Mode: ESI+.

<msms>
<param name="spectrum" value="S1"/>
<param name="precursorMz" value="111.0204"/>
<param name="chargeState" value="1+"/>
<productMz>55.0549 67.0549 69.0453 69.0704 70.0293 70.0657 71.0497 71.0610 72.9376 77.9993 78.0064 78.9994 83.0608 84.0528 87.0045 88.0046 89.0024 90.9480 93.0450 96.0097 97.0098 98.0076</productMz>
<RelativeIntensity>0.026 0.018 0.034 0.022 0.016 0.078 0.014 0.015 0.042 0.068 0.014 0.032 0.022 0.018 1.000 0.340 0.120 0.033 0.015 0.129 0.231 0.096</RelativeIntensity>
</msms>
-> No annotation. tR 420 s.

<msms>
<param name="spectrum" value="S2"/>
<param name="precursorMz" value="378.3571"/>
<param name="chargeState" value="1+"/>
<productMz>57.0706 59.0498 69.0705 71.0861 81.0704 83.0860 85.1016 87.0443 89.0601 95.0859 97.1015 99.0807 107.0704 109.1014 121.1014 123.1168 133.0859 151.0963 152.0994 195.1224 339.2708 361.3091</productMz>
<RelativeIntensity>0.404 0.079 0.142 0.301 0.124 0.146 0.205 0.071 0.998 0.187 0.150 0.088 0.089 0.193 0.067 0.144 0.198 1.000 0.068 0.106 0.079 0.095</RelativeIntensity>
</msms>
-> Ion C21H48NO4+, likely [M+NH4]+ of C21H44O4; structure open. Likely class: Organooxygen compounds. tR 413 s.
Candidates for C21H44O4 [M+NH4]+, with the chance of each: 2-[2-(2-pentadecoxyethoxy)ethoxy]ethanol, CCCCCCCCCCCCCCCOCCOCCOCCO, p=0.30 | not listed, p=0.70

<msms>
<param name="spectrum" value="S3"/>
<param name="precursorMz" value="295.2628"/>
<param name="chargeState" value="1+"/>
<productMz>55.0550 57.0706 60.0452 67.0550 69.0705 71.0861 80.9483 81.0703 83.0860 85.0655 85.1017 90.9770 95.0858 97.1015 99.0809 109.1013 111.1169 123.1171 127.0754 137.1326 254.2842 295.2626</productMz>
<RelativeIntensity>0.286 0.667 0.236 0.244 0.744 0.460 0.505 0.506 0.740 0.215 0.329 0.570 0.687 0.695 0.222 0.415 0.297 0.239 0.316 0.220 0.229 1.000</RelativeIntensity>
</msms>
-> Composition C19H35O2+; not identified further. Likely class: Fatty Acyls. tR 421 s.

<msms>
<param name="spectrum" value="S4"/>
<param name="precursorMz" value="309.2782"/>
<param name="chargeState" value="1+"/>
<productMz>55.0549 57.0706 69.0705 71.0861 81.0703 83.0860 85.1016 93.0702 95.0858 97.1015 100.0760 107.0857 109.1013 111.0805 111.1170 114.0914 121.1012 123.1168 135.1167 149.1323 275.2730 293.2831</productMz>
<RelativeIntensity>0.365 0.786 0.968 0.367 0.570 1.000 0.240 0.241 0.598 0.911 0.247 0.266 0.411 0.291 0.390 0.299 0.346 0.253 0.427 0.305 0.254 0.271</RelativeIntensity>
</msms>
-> Composition C20H37O2+; not identified further. Likely class: Fatty Acyls. tR 424 s.

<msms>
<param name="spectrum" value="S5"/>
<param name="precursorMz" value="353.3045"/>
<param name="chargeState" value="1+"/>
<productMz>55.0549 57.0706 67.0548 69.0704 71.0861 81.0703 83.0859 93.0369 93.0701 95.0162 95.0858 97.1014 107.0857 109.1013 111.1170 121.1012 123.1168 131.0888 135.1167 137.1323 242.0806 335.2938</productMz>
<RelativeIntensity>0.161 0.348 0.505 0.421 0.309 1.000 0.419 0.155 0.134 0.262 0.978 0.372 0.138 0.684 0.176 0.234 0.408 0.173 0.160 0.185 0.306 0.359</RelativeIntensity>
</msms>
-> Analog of FA 22:1; mass difference +13.9793, +O -H2. (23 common, 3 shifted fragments) Likely C22H40O3, observed as [M+H]+. Likely change: CH2 oxidized to a carbonyl. The scaffold is a hypothesis. tR 403 s.

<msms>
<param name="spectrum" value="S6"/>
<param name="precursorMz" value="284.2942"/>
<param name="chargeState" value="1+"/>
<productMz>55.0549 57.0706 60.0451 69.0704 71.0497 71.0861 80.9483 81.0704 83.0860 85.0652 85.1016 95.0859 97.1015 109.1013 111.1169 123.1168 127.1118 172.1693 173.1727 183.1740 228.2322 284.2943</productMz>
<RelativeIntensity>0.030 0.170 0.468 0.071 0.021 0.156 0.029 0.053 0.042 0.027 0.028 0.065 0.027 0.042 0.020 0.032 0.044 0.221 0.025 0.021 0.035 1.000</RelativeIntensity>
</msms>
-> Composition C18H38NO+; not identified further. This ion alone may not settle the call. tR 399 s.

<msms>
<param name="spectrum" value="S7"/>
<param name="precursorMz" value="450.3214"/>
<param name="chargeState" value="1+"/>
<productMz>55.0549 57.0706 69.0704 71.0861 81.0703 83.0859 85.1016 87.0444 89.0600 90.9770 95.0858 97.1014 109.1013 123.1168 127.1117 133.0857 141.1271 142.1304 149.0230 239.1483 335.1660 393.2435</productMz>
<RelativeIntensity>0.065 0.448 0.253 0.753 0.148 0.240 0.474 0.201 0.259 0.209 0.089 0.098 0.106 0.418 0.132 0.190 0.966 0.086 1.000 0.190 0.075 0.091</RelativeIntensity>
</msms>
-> Composition C26H44NO5+; not identified further. tR 410 s.

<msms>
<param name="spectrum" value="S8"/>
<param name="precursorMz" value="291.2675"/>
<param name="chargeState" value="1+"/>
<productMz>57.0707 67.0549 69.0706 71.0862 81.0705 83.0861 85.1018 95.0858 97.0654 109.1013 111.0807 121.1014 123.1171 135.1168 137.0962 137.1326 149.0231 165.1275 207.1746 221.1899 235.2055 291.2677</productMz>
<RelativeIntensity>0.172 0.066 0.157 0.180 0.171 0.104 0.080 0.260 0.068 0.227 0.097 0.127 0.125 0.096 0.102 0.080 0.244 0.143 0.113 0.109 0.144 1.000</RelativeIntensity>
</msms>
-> Composition C20H35O+; not identified further. tR 423 s.

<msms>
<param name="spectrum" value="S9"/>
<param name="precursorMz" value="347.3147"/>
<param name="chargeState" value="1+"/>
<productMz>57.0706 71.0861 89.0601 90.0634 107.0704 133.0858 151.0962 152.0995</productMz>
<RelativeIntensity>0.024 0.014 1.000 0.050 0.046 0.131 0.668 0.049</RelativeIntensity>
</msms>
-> Composition C20H43O4+; not identified further. tR 394 s.

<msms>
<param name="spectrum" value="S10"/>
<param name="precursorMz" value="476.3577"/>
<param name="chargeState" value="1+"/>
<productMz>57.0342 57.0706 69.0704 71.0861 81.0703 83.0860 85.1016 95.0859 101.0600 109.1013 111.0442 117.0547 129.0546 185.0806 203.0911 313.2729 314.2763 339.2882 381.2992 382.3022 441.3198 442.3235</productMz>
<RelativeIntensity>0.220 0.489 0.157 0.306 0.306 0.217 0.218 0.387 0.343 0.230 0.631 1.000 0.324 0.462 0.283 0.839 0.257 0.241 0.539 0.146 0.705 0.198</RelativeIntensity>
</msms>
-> Ion C25H50NO7+, likely [M+NH4]+ of C25H46O7; structure open. tR 399 s.
Candidates for C25H46O7 [M+NH4]+, with the chance of each: CCCCCCCCCCCCCCCC(CC(=O)OC(CO)COC(C)=O)OC(C)=O, p=0.10 | not listed, p=0.90

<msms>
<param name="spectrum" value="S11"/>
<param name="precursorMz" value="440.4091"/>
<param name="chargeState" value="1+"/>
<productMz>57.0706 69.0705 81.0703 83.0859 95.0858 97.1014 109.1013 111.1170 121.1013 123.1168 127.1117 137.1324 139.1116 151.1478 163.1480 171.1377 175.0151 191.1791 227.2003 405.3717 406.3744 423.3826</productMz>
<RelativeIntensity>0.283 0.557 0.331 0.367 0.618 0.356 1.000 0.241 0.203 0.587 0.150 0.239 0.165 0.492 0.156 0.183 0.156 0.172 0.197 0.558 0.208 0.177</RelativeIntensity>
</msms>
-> Ion C27H54NO3+, likely [M+NH4]+ of C27H50O3; structure open. tR 430 s.

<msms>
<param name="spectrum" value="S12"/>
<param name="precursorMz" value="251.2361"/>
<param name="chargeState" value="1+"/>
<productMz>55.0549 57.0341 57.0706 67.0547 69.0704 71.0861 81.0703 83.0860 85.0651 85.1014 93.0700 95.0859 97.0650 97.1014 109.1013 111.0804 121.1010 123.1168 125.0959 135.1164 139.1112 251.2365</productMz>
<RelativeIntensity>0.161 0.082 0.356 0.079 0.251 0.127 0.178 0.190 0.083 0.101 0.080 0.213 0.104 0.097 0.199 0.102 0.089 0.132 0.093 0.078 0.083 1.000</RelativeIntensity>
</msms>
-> Composition C17H31O+; not identified further. tR 396 s.

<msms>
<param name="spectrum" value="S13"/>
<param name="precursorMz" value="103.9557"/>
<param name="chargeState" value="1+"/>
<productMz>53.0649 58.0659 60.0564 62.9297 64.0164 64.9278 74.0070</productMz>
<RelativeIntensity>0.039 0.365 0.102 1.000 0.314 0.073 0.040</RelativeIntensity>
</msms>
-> Unknown. tR 418 s.

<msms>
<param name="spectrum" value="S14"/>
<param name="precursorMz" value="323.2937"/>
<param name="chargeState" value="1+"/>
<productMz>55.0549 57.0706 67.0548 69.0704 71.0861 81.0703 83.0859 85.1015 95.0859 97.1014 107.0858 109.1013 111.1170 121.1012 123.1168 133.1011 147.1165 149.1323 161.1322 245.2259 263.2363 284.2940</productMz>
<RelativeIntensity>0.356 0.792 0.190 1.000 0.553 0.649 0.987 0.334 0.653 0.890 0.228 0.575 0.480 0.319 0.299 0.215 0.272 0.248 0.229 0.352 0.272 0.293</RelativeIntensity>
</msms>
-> Level 3: related to FA 18:2, with +C3H6 (+42.0470 Da). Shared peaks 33, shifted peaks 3. Likely C21H38O2, observed as [M+H]+. Likely change: C3H6 more (longer chain). The formula is firmer than the structure. tR 408 s.

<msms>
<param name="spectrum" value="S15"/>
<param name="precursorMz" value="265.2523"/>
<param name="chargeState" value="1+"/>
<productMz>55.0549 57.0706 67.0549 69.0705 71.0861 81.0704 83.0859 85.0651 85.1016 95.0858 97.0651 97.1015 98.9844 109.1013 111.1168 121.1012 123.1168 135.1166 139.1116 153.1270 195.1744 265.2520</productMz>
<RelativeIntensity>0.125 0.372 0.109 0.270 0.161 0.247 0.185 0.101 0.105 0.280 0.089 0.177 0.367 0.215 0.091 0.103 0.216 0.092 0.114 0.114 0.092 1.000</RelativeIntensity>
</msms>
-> Composition C18H33O+; not identified further. tR 406 s.

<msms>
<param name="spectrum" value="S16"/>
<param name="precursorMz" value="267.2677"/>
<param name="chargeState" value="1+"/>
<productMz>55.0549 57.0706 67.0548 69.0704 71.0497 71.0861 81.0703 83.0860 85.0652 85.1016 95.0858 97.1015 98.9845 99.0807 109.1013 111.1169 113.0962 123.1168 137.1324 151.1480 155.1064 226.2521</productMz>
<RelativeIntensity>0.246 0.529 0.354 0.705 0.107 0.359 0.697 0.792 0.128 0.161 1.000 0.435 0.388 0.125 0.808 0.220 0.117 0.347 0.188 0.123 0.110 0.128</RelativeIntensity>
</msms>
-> Composition C18H35O+; not identified further. Likely class: Fatty Acyls. tR 398 s.

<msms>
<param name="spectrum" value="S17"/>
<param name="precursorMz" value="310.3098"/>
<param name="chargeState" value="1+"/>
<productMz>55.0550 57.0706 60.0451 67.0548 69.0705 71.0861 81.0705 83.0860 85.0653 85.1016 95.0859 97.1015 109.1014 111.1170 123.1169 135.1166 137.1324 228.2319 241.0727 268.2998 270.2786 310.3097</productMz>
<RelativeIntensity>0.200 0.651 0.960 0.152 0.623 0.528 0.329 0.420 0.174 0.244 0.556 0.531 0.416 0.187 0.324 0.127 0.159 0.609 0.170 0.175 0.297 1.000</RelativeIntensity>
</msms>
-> Composition C20H40NO+; not identified further. tR 416 s.

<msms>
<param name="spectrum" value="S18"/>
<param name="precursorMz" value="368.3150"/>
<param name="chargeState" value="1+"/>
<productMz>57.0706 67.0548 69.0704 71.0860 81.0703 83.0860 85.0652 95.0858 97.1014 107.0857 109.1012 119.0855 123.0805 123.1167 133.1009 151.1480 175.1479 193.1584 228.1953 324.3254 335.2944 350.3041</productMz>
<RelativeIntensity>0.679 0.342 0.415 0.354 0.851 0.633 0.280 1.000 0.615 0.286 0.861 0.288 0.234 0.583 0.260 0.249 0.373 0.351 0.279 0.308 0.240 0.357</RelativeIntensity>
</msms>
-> Composition C22H42NO3+; not identified further. tR 411 s.

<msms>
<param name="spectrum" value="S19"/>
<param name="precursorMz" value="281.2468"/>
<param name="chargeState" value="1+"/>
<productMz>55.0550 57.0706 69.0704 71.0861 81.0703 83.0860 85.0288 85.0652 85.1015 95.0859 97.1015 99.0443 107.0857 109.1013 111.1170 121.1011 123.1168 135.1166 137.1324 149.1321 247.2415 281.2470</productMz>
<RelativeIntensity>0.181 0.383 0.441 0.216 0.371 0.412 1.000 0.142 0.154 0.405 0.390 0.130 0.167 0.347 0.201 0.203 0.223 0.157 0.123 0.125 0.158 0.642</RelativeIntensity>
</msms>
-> Composition C18H33O2+; not identified further. tR 400 s.

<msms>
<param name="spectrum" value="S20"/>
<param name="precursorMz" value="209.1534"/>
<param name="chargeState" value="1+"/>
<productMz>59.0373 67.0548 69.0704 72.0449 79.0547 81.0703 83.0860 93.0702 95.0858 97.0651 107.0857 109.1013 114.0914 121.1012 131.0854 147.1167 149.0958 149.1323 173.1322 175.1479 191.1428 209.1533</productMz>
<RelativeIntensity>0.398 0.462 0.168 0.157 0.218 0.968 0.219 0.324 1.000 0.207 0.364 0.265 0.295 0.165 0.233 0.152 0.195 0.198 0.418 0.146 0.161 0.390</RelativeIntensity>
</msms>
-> Composition C13H21O2+; not identified further. tR 415 s.

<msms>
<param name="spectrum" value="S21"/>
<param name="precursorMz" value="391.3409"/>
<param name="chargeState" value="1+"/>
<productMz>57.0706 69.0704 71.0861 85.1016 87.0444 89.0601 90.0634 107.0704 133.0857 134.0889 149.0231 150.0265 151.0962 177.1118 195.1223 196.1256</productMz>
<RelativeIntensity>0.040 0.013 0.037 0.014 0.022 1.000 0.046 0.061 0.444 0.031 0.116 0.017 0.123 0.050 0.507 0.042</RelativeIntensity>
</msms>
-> Composition C22H47O5+; not identified further. Likely class: Organooxygen compounds. tR 394 s.

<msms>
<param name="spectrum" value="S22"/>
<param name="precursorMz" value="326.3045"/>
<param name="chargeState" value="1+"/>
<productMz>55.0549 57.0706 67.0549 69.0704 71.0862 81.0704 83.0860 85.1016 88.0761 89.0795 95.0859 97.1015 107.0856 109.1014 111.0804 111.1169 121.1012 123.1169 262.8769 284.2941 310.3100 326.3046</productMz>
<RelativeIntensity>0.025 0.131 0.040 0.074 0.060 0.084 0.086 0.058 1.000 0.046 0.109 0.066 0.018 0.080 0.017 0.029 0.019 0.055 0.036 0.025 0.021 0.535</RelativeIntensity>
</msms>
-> Composition C20H40NO2+; not identified further. tR 418 s.

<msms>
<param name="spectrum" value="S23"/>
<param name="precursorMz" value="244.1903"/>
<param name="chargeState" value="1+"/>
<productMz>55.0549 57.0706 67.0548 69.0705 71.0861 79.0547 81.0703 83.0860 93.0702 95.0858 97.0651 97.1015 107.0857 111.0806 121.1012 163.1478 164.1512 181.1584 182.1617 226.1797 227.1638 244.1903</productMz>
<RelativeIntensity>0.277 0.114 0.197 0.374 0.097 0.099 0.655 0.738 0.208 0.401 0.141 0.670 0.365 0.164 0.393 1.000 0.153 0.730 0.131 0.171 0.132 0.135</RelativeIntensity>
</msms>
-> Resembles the [M+H]+ spectrum of Brassylic acid (O=C(O)CCCCCCCCCCCC(=O)O, m/z 245.1747); the precursor differs by +HN -O. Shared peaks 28, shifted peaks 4. Likely C13H25NO3, observed as [M+H]+. Suggests O replaced by NH (such as acid to amide). Treat the relationship as a lead only. tR 415 s.

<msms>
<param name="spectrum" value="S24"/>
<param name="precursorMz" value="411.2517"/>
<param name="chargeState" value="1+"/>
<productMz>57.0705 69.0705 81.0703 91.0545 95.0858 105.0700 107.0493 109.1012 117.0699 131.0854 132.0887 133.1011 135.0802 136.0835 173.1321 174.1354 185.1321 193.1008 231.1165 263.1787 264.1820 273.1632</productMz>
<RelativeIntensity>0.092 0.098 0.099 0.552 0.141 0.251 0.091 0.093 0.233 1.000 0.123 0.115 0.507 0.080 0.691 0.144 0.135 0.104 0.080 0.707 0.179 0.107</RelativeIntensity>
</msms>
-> Ion C26H35O4+, likely [M+H]+ of C26H34O4; structure open. tR 404 s.

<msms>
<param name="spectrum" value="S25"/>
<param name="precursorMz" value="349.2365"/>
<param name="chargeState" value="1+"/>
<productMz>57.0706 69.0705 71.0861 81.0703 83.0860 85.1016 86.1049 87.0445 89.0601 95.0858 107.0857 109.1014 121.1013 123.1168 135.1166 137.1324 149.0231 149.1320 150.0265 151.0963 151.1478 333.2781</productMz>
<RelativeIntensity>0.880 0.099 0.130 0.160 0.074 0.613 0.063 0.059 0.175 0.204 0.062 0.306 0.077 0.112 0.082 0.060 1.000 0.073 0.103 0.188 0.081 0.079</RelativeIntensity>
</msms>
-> Ion C21H33O4+, likely [M+H]+ of C21H32O4; structure open. tR 413 s.

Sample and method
Acquired on: Q Exactive
Sample: run type: blank
Title: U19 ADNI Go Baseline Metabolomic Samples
Keywords: plasma
